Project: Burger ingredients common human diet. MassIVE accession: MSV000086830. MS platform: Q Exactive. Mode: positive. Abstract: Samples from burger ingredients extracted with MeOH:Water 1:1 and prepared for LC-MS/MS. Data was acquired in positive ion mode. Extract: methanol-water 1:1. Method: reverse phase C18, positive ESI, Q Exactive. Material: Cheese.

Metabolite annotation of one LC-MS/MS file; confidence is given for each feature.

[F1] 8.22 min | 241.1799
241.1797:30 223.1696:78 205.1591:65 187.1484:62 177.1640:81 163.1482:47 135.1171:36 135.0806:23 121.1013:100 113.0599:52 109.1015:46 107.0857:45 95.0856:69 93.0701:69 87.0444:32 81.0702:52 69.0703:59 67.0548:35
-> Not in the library, but it fragments like 2-(7-hydroxy-6-methyloctyl)-2H-furan-5-one (CC(O)C(C)CCCCCC1C=CC(=O)O1) offset by +14.0157 = +CH2. So [M+H]+ of C14H24O3. Most simply one more CH2 (methylated form or homolog), position undetermined. The formula is firmer than the structure.
Peak formulas, by exact mass: m/z 67.0548 C5H7+; m/z 69.0703 C5H9+; m/z 81.0702 C6H9+; m/z 93.0701 C7H9+; m/z 95.0856 C7H11+; m/z 107.0857 C8H11+; m/z 109.1015 C8H13+; m/z 121.1013 C9H13+; m/z 135.1171 C10H15+; m/z 163.1482 C12H19+; m/z 177.1640 C13H21+; m/z 187.1484 C14H19+; m/z 205.1591 C14H21O+; m/z 223.1696 C14H23O2+; m/z 241.1797 precursor

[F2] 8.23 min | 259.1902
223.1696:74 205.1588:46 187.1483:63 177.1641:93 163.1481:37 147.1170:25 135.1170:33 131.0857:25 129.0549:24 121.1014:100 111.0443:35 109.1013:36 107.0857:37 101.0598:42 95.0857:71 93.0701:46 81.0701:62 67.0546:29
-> Likely formula C14H26O4 ([M+H]+, ion C14H27O4+).
Peak formulas, by exact mass: m/z 67.0546 C5H7+; m/z 81.0701 C6H9+; m/z 93.0701 C7H9+; m/z 95.0857 C7H11+; m/z 101.0598 C5H9O2+; m/z 107.0857 C8H11+; m/z 109.1013 C8H13+; m/z 111.0443 C6H7O2+; m/z 121.1014 C9H13+; m/z 129.0549 C6H9O3+; m/z 131.0857 C10H11+; m/z 135.1170 C10H15+; m/z 147.1170 C11H15+; m/z 163.1481 C12H19+; m/z 177.1641 C13H21+; m/z 187.1483 C14H19+; m/z 205.1588 C14H21O+; m/z 223.1696 C14H23O2+

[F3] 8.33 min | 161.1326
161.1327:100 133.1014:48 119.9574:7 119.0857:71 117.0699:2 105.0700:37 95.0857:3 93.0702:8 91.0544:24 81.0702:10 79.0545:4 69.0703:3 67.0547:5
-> Ion formula C12H17+; adduct and structure open. Possibly formed in the source.
Peak formulas, by exact mass: m/z 67.0547 C5H7+; m/z 69.0703 C5H9+; m/z 79.0545 C6H7+; m/z 81.0702 C6H9+; m/z 91.0544 C7H7+; m/z 93.0702 C7H9+; m/z 95.0857 C7H11+; m/z 105.0700 C8H9+; m/z 119.0857 C9H11+; m/z 133.1014 C10H13+; m/z 161.1327 precursor

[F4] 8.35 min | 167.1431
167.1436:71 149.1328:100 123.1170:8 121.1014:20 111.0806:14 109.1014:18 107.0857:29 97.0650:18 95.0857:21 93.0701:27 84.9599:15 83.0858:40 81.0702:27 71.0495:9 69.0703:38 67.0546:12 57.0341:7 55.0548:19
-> Ion formula C11H19O+; adduct and structure open.
Peak formulas, by exact mass: m/z 55.0548 C4H7+; m/z 57.0341 C3H5O+; m/z 67.0546 C5H7+; m/z 69.0703 C5H9+; m/z 71.0495 C4H7O+; m/z 81.0702 C6H9+; m/z 83.0858 C6H11+; m/z 93.0701 C7H9+; m/z 95.0857 C7H11+; m/z 97.0650 C6H9O+; m/z 107.0857 C8H11+; m/z 109.1014 C8H13+; m/z 111.0806 C7H11O+; m/z 121.1014 C9H13+; m/z 123.1170 C9H15+; m/z 149.1328 C11H17+; m/z 167.1436 precursor

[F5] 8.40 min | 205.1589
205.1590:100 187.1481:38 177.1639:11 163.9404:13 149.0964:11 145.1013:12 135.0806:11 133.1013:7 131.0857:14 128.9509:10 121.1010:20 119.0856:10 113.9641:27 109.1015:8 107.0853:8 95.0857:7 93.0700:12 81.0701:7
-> Ion formula C14H21O+; adduct and structure open.
Peak formulas, by exact mass: m/z 81.0701 C6H9+; m/z 93.0700 C7H9+; m/z 95.0857 C7H11+; m/z 107.0853 C8H11+; m/z 109.1015 C8H13+; m/z 119.0856 C9H11+; m/z 121.1010 C9H13+; m/z 131.0857 C10H11+; m/z 133.1013 C10H13+; m/z 135.0806 C9H11O+; m/z 145.1013 C11H13+; m/z 149.0964 C10H13O+; m/z 177.1639 C13H21+; m/z 187.1481 C14H19+; m/z 205.1590 precursor

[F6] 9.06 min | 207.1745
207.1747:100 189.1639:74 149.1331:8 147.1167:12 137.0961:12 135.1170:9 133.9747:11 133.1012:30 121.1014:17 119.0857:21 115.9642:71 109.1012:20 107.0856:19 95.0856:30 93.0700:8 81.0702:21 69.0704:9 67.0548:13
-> Ion formula C14H23O+; adduct and structure open.
Peak formulas, by exact mass: m/z 67.0548 C5H7+; m/z 69.0704 C5H9+; m/z 81.0702 C6H9+; m/z 93.0700 C7H9+; m/z 95.0856 C7H11+; m/z 107.0856 C8H11+; m/z 109.1012 C8H13+; m/z 119.0857 C9H11+; m/z 121.1014 C9H13+; m/z 133.1012 C10H13+; m/z 135.1170 C10H15+; m/z 137.0961 C9H13O+; m/z 147.1167 C11H15+; m/z 149.1331 C11H17+; m/z 189.1639 C14H21+; m/z 207.1747 precursor

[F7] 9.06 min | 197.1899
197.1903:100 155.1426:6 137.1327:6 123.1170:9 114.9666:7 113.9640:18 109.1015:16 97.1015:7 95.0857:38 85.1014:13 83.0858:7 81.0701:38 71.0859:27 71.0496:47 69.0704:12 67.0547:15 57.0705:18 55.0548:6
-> Ion formula C13H25O+; adduct and structure open.
Peak formulas, by exact mass: m/z 55.0548 C4H7+; m/z 57.0705 C4H9+; m/z 67.0547 C5H7+; m/z 69.0704 C5H9+; m/z 71.0496 C4H7O+; m/z 71.0859 C5H11+; m/z 81.0701 C6H9+; m/z 83.0858 C6H11+; m/z 85.1014 C6H13+; m/z 95.0857 C7H11+; m/z 97.1015 C7H13+; m/z 109.1015 C8H13+; m/z 123.1170 C9H15+; m/z 137.1327 C10H17+; m/z 155.1426 C10H19O+; m/z 197.1903 precursor

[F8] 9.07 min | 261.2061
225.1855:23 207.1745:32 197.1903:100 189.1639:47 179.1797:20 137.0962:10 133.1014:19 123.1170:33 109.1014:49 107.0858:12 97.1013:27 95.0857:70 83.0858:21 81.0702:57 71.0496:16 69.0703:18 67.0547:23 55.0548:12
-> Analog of Brassylic acid (O=C(O)CCCCCCCCCCCC(=O)O); mass difference +16.0313, +CH4. Formula C14H28O4, [M+H]+. The scaffold is a hypothesis.
Peak formulas, by exact mass: m/z 55.0548 C4H7+; m/z 67.0547 C5H7+; m/z 69.0703 C5H9+; m/z 71.0496 C4H7O+; m/z 81.0702 C6H9+; m/z 83.0858 C6H11+; m/z 95.0857 C7H11+; m/z 97.1013 C7H13+; m/z 107.0858 C8H11+; m/z 109.1014 C8H13+; m/z 123.1170 C9H15+; m/z 179.1797 C13H23+; m/z 189.1639 C14H21+; m/z 197.1903 C13H25O+; m/z 207.1745 C14H23O+; m/z 225.1855 C14H25O2+

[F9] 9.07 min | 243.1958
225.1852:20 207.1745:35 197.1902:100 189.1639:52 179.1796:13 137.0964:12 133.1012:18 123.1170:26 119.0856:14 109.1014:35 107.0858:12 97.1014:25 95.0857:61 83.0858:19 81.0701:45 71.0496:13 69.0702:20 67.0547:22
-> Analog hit: 12-Hydroxy lauric acid | O=C(O)CCCCCCCCCCCO | [M+H]+ | delta +26.0157 | +C2H2. That gives C14H26O3 ([M+H]+). The formula is firmer than the structure.
Peak formulas, by exact mass: m/z 67.0547 C5H7+; m/z 69.0702 C5H9+; m/z 71.0496 C4H7O+; m/z 81.0701 C6H9+; m/z 83.0858 C6H11+; m/z 95.0857 C7H11+; m/z 97.1014 C7H13+; m/z 107.0858 C8H11+; m/z 109.1014 C8H13+; m/z 119.0856 C9H11+; m/z 123.1170 C9H15+; m/z 133.1012 C10H13+; m/z 189.1639 C14H21+; m/z 207.1745 C14H23O+; m/z 225.1852 C14H25O2+

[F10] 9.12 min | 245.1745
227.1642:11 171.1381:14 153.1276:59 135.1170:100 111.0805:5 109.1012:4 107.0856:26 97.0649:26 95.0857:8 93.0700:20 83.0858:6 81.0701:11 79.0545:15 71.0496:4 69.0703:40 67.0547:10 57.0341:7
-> Likely formula C13H24O4 ([M+H]+, ion C13H25O4+).
Peak formulas, by exact mass: m/z 57.0341 C3H5O+; m/z 67.0547 C5H7+; m/z 69.0703 C5H9+; m/z 71.0496 C4H7O+; m/z 79.0545 C6H7+; m/z 81.0701 C6H9+; m/z 83.0858 C6H11+; m/z 93.0700 C7H9+; m/z 95.0857 C7H11+; m/z 97.0649 C6H9O+; m/z 107.0856 C8H11+; m/z 109.1012 C8H13+; m/z 111.0805 C7H11O+; m/z 135.1170 C10H15+; m/z 153.1276 C10H17O+; m/z 171.1381 C10H19O2+; m/z 227.1642 C13H23O3+

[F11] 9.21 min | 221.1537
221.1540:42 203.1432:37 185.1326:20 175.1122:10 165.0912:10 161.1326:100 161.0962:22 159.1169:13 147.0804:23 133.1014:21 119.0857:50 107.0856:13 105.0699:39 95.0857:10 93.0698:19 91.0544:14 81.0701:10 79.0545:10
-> Ion formula C14H21O2+; adduct and structure open.
Peak formulas, by exact mass: m/z 79.0545 C6H7+; m/z 81.0701 C6H9+; m/z 91.0544 C7H7+; m/z 93.0698 C7H9+; m/z 95.0857 C7H11+; m/z 105.0699 C8H9+; m/z 107.0856 C8H11+; m/z 119.0857 C9H11+; m/z 133.1014 C10H13+; m/z 147.0804 C10H11O+; m/z 159.1169 C12H15+; m/z 161.0962 C11H13O+; m/z 161.1326 C12H17+; m/z 165.0912 C10H13O2+; m/z 175.1122 C12H15O+; m/z 185.1326 C14H17+; m/z 203.1432 C14H19O+; m/z 221.1540 precursor

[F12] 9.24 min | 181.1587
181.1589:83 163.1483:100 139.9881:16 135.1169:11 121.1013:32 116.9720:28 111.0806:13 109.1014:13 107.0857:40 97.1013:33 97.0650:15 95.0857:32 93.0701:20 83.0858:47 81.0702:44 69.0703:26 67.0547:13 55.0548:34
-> Ion formula C12H21O+; adduct and structure open.
Peak formulas, by exact mass: m/z 55.0548 C4H7+; m/z 67.0547 C5H7+; m/z 69.0703 C5H9+; m/z 81.0702 C6H9+; m/z 83.0858 C6H11+; m/z 93.0701 C7H9+; m/z 95.0857 C7H11+; m/z 97.0650 C6H9O+; m/z 97.1013 C7H13+; m/z 107.0857 C8H11+; m/z 109.1014 C8H13+; m/z 111.0806 C7H11O+; m/z 121.1013 C9H13+; m/z 135.1169 C10H15+; m/z 163.1483 C12H19+; m/z 181.1589 precursor

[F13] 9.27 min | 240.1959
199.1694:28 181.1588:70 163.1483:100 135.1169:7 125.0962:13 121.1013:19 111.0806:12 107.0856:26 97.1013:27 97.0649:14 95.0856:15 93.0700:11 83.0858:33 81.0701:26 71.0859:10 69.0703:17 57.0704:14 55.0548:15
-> Best ion formula, uncertain: C14H26NO2+.
Peak formulas, by exact mass: m/z 55.0548 C4H7+; m/z 57.0704 C4H9+; m/z 69.0703 C5H9+; m/z 71.0859 C5H11+; m/z 81.0701 C6H9+; m/z 83.0858 C6H11+; m/z 93.0700 C7H9+; m/z 95.0856 C7H11+; m/z 97.0649 C6H9O+; m/z 97.1013 C7H13+; m/z 107.0856 C8H11+; m/z 111.0806 C7H11O+; m/z 121.1013 C9H13+; m/z 125.0962 C8H13O+; m/z 135.1169 C10H15+; m/z 163.1483 C12H19+; m/z 181.1588 C12H21O+; m/z 199.1694 C12H23O2+

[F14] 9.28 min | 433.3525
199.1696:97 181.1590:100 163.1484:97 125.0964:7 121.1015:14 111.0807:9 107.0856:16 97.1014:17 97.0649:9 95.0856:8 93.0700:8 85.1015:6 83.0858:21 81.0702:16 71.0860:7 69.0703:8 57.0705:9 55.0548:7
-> Ion formula C24H49O6+; adduct and structure open.
Peak formulas, by exact mass: m/z 55.0548 C4H7+; m/z 57.0705 C4H9+; m/z 69.0703 C5H9+; m/z 71.0860 C5H11+; m/z 81.0702 C6H9+; m/z 83.0858 C6H11+; m/z 85.1015 C6H13+; m/z 93.0700 C7H9+; m/z 95.0856 C7H11+; m/z 97.0649 C6H9O+; m/z 97.1014 C7H13+; m/z 107.0856 C8H11+; m/z 111.0807 C7H11O+; m/z 121.1015 C9H13+; m/z 125.0964 C8H13O+; m/z 163.1484 C12H19+; m/z 181.1590 C12H21O+; m/z 199.1696 C12H23O2+

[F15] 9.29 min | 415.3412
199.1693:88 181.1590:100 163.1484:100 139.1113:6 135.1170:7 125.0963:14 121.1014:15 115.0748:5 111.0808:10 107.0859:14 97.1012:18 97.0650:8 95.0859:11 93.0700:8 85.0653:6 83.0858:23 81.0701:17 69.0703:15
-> Likely formula C24H46O5 ([M+H]+, ion C24H47O5+). Class: Fatty Acyls.
Peak formulas, by exact mass: m/z 69.0703 C5H9+; m/z 81.0701 C6H9+; m/z 83.0858 C6H11+; m/z 85.0653 C5H9O+; m/z 93.0700 C7H9+; m/z 95.0859 C7H11+; m/z 97.0650 C6H9O+; m/z 97.1012 C7H13+; m/z 107.0859 C8H11+; m/z 111.0808 C7H11O+; m/z 115.0748 C6H11O2+; m/z 121.1014 C9H13+; m/z 125.0963 C8H13O+; m/z 135.1170 C10H15+; m/z 139.1113 C9H15O+; m/z 163.1484 C12H19+; m/z 181.1590 C12H21O+; m/z 199.1693 C12H23O2+
Chance of each structure for C24H46O5 [M+H]+: 3-(12-hydroxydodecanoyloxy)dodecanoic acid, CCCCCCCCCC(CC(=O)O)OC(=O)CCCCCCCCCCCO, p=0.18; 12-(12-hydroxydodecanoyloxy)dodecanoic acid, O=C(O)CCCCCCCCCCCOC(=O)CCCCCCCCCCCO, p=0.03; none of these, p=0.79

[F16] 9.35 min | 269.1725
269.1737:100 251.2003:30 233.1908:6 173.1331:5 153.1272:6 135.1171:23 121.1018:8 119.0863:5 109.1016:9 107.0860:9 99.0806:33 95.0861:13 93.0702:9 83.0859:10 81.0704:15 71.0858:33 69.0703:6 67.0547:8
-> Likely formula C13H26O4 ([M+Na]+, ion C13H26NaO4+). This ion alone may not settle the call.
Peak formulas, by exact mass: m/z 67.0547 C5H7+; m/z 69.0703 C5H9+; m/z 71.0858 C5H11+; m/z 81.0704 C6H9+; m/z 83.0859 C6H11+; m/z 93.0702 C7H9+; m/z 95.0861 C7H11+; m/z 99.0806 C6H11O+; m/z 107.0860 C8H11+; m/z 109.1016 C8H13+; m/z 119.0863 C9H11+; m/z 121.1018 C9H13+; m/z 135.1171 C10H15+; m/z 153.1272 C10H17O+; m/z 173.1331 C13H17+; m/z 269.1737 precursor

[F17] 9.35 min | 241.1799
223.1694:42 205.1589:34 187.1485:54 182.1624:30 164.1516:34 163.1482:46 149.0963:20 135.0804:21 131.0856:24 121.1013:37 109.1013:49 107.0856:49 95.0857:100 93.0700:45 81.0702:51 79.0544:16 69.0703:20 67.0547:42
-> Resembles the [M+H]+ spectrum of ilicic acid (C=C(C(=O)O)C1CCC2(C)CCCC(C)(O)C2C1, m/z 253.1798); the precursor differs by -C. So [M+H]+ of C14H24O3. The link is tentative.
Peak formulas, by exact mass: m/z 67.0547 C5H7+; m/z 69.0703 C5H9+; m/z 79.0544 C6H7+; m/z 81.0702 C6H9+; m/z 93.0700 C7H9+; m/z 95.0857 C7H11+; m/z 107.0856 C8H11+; m/z 109.1013 C8H13+; m/z 121.1013 C9H13+; m/z 131.0856 C10H11+; m/z 163.1482 C12H19+; m/z 187.1485 C14H19+; m/z 205.1589 C14H21O+; m/z 223.1694 C14H23O2+

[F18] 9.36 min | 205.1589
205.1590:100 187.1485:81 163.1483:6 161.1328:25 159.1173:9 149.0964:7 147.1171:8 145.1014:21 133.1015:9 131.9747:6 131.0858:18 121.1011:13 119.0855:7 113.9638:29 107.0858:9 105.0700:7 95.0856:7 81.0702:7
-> Ion formula C14H21O+; adduct and structure open. Co-elutes with F17, which gives this ion as a fragment: possibly formed in the source.
Peak formulas, by exact mass: m/z 81.0702 C6H9+; m/z 95.0856 C7H11+; m/z 105.0700 C8H9+; m/z 107.0858 C8H11+; m/z 119.0855 C9H11+; m/z 121.1011 C9H13+; m/z 131.0858 C10H11+; m/z 133.1015 C10H13+; m/z 145.1014 C11H13+; m/z 147.1171 C11H15+; m/z 149.0964 C10H13O+; m/z 159.1173 C12H15+; m/z 161.1328 C12H17+; m/z 163.1483 C12H19+; m/z 187.1485 C14H19+; m/z 205.1590 precursor

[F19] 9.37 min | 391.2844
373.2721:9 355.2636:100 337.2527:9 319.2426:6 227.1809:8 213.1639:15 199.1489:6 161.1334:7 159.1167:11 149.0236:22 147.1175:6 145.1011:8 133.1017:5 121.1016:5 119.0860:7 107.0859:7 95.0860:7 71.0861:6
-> Level 2: cholic acid | C24H40O5 | [M+H-H2O]+ | CC(CCC(=O)O)C1CCC2C3C(O)CC4CC(O)CCC4(C)C3CC(O)C12C.
Peak formulas, by exact mass: m/z 95.0860 C7H11+; m/z 107.0859 C8H11+; m/z 119.0860 C9H11+; m/z 121.1016 C9H13+; m/z 133.1017 C10H13+; m/z 145.1011 C11H13+; m/z 147.1175 C11H15+; m/z 149.0236 C8H5O3+; m/z 159.1167 C12H15+; m/z 161.1334 C12H17+; m/z 199.1489 C15H19+; m/z 213.1639 C16H21+; m/z 319.2426 C24H31+; m/z 337.2527 C24H33O+; m/z 355.2636 C24H35O2+

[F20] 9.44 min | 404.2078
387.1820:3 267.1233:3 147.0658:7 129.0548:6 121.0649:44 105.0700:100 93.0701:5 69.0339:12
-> Likely formula C22H26O6 ([M+NH4]+, ion C22H30NO6+).
Peak formulas, by exact mass: m/z 69.0339 C4H5O+; m/z 93.0701 C7H9+; m/z 105.0700 C8H9+; m/z 121.0649 C8H9O+; m/z 129.0548 C6H9O3+; m/z 147.0658 C6H11O4+
Chance of each structure for C22H26O6 [M+NH4]+: Cc1ccc(C2OC3COC(c4ccc(C)cc4)OC3C(C(O)CO)O2)cc1, p=0.47; Cc1ccc(C2OCC(C(O)C(O)C3COC(c4ccc(C)cc4)O3)O2)cc1, p=0.09; Cc1ccccc1C1OC2COC(c3ccccc3C)OC2C(C(O)CO)O1, p=0.04; Cc1ccc(C2OCC(C3OC(c4ccc(C)cc4)OC3C(O)CO)O2)cc1, p=0.03; none of these, p=0.37

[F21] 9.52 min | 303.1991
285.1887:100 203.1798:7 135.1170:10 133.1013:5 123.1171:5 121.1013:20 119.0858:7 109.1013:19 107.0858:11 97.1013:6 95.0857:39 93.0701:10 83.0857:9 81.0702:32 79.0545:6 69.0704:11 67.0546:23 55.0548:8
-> Best ion formula, uncertain: C16H31O3S+.
Peak formulas, by exact mass: m/z 55.0548 C4H7+; m/z 67.0546 C5H7+; m/z 69.0704 C5H9+; m/z 79.0545 C6H7+; m/z 81.0702 C6H9+; m/z 83.0857 C6H11+; m/z 93.0701 C7H9+; m/z 95.0857 C7H11+; m/z 97.1013 C7H13+; m/z 107.0858 C8H11+; m/z 109.1013 C8H13+; m/z 119.0858 C9H11+; m/z 121.1013 C9H13+; m/z 123.1171 C9H15+; m/z 133.1013 C10H13+; m/z 135.1170 C10H15+; m/z 203.1798 C15H23+; m/z 285.1887 C16H29O2S+

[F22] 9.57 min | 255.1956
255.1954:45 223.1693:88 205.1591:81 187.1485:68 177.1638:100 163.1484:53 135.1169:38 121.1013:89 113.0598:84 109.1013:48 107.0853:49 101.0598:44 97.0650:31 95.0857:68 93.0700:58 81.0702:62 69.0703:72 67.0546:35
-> Ion formula C15H27O3+; adduct and structure open.
Peak formulas, by exact mass: m/z 67.0546 C5H7+; m/z 69.0703 C5H9+; m/z 81.0702 C6H9+; m/z 93.0700 C7H9+; m/z 95.0857 C7H11+; m/z 97.0650 C6H9O+; m/z 101.0598 C5H9O2+; m/z 107.0853 C8H11+; m/z 109.1013 C8H13+; m/z 113.0598 C6H9O2+; m/z 121.1013 C9H13+; m/z 135.1169 C10H15+; m/z 163.1484 C12H19+; m/z 177.1638 C13H21+; m/z 187.1485 C14H19+; m/z 205.1591 C14H21O+; m/z 223.1693 C14H23O2+; m/z 255.1954 precursor

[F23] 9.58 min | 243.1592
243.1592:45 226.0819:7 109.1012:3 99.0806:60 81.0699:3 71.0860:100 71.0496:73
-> Ion formula C13H23O4+; adduct and structure open.
Peak formulas, by exact mass: m/z 71.0496 C4H7O+; m/z 71.0860 C5H11+; m/z 99.0806 C6H11O+; m/z 243.1592 precursor
Chance of each structure for C13H24O5 [M+H-H2O]+: (3-butanoyloxy-2-hydroxypropyl) hexanoate, CCCCCC(=O)OCC(O)COC(=O)CCC, p=0.13; (1-butanoyloxy-3-hydroxypropan-2-yl) hexanoate, CCCCCC(=O)OC(CO)COC(=O)CCC (in silico), p=0.04; none of these, p=0.83

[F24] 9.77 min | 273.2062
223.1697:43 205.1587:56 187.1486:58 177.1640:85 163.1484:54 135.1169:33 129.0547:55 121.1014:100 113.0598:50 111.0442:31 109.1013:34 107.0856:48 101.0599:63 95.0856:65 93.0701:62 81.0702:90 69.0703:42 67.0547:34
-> Ion formula C15H29O4+; adduct and structure open. This ion alone may not settle the call.
Peak formulas, by exact mass: m/z 67.0547 C5H7+; m/z 69.0703 C5H9+; m/z 81.0702 C6H9+; m/z 93.0701 C7H9+; m/z 95.0856 C7H11+; m/z 101.0599 C5H9O2+; m/z 107.0856 C8H11+; m/z 109.1013 C8H13+; m/z 111.0442 C6H7O2+; m/z 113.0598 C6H9O2+; m/z 121.1014 C9H13+; m/z 129.0547 C6H9O3+; m/z 135.1169 C10H15+; m/z 163.1484 C12H19+; m/z 177.1640 C13H21+; m/z 187.1486 C14H19+; m/z 205.1587 C14H21O+; m/z 223.1697 C14H23O2+

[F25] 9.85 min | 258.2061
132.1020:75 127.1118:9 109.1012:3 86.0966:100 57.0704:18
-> Level 2: Leu-C8:0 | C14H27NO3 | [M+H]+ | C(CC)CCCCC(=O)NC(CC(C)C)C(=O)O Stereochemistry is not determined.
Peak formulas, by exact mass: m/z 57.0704 C4H9+; m/z 86.0966 C5H12N+; m/z 109.1012 C8H13+; m/z 127.1118 C8H15O+; m/z 132.1020 C6H14NO2+

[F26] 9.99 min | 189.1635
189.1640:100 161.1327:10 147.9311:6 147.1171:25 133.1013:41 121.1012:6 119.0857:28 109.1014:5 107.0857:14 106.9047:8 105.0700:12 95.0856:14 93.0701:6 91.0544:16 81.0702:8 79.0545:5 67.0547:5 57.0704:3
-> Ion formula C14H21+; adduct and structure open.
Peak formulas, by exact mass: m/z 57.0704 C4H9+; m/z 67.0547 C5H7+; m/z 79.0545 C6H7+; m/z 81.0702 C6H9+; m/z 91.0544 C7H7+; m/z 93.0701 C7H9+; m/z 95.0856 C7H11+; m/z 105.0700 C8H9+; m/z 107.0857 C8H11+; m/z 109.1014 C8H13+; m/z 119.0857 C9H11+; m/z 121.1012 C9H13+; m/z 133.1013 C10H13+; m/z 147.1171 C11H15+; m/z 161.1327 C12H17+; m/z 189.1640 precursor
Chance of each structure for C14H22O [M+H-H2O]+: C=C(C)C1CCC2(C)CCC(O)C=C2C1, p=0.07; CC1(O)CCC2C=CCC3C(C21)C3(C)C (in silico), p=0.03; CC1=CC2(C=CC(C)O2)C(C(C)C)CC1, p=0.03; none of these, p=0.87

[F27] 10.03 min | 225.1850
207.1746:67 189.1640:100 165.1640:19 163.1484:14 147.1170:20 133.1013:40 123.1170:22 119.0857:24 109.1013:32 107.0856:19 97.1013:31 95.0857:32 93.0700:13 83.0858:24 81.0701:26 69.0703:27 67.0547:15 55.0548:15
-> Level 3: related to the [M+H-H2O]+ ion of 12-Hydroxy lauric acid, O=C(O)CCCCCCCCCCCO, with +C2H2 (+26.0157 Da). That gives C14H25O2+. Most simply C2H2 more (two carbons and a double bond), position undetermined. Treat the relationship as a lead only.
Peak formulas, by exact mass: m/z 55.0548 C4H7+; m/z 67.0547 C5H7+; m/z 69.0703 C5H9+; m/z 81.0701 C6H9+; m/z 83.0858 C6H11+; m/z 93.0700 C7H9+; m/z 95.0857 C7H11+; m/z 97.1013 C7H13+; m/z 107.0856 C8H11+; m/z 109.1013 C8H13+; m/z 119.0857 C9H11+; m/z 123.1170 C9H15+; m/z 147.1170 C11H15+; m/z 163.1484 C12H19+; m/z 165.1640 C12H21+; m/z 189.1640 C14H21+; m/z 207.1746 C14H23O+

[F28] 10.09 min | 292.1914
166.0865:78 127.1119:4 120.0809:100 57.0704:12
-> [M+H]+, C17H25NO3, C(CCCCC)CC(=O)NC(Cc1ccccc1)C(=O)O, Phe-C8:0 [level 2].
Peak formulas, by exact mass: m/z 57.0704 C4H9+ (piece *CCCC); m/z 120.0809 C8H10N+ phenylalanine immonium; m/z 127.1119 C8H15O+ (piece *C(=O)CCCCCCC); m/z 166.0865 C9H12NO2+ (piece *NC(Cc1ccccc1)C(=O)O)

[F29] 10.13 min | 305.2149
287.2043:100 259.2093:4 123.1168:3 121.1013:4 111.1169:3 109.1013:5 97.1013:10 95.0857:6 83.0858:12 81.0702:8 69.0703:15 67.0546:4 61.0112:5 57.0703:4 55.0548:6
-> Likely formula C16H32O3S ([M+H]+, ion C16H33O3S+).
Peak formulas, by exact mass: m/z 55.0548 C4H7+; m/z 57.0703 C4H9+; m/z 61.0112 C2H5S+; m/z 67.0546 C5H7+; m/z 69.0703 C5H9+; m/z 81.0702 C6H9+; m/z 83.0858 C6H11+; m/z 95.0857 C7H11+; m/z 97.1013 C7H13+; m/z 109.1013 C8H13+; m/z 287.2043 C16H31O2S+
